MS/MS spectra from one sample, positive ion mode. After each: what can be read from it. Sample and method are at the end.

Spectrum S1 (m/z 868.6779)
184.073: 16 <C5H15NO4P+>
650.644: 7 <C42H84NO3+>
667.604: 1 <C45H79O3+>
668.655: 13 <C42H86NO4+>
787.565: 2
808.586: 5
810.605: 6 <C46H85NO8P+ (C4H10 lost)>
830.596: 20
830.679: 16
868.679: 100 <C50H95NO8P+ precursor>
-> phosphatidylcholine; PC 42:3; C50H94NO8P; [M+H]+. Only the total of carbons and double bonds is known. Retention time: 8.2 min.

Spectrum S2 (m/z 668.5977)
262.252: 21
264.268: 18
475.409: 7
576.532: 12
589.527: 11
610.596: 5 <C42H76NO+ (H3NaO2 lost)>
628.603: 56
646.534: 7
646.617: 14
668.596: 100 <C42H79NNaO3+ precursor>
-> Ion C42H79NNaO3+, likely [M+Na]+ of C42H79NO3; structure open. Class: Sphingolipids. Retention time: 8.2 min.

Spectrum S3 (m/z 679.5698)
161.131: 5
175.147: 5 <C13H19+>
233.222: 6
293.171: 5
293.210: 90 <C18H29O3+>
311.227: 13
369.350: 100 <C27H45+>
369.376: 7 <C24H49O2+>
619.179: 13
679.567: 58 <C45H75O4+ precursor>
-> Composition C45H75O4+; not identified further. Class: Steroids and steroid derivatives. Retention time: 8.9 min.

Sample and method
Run type: pooled QC
Data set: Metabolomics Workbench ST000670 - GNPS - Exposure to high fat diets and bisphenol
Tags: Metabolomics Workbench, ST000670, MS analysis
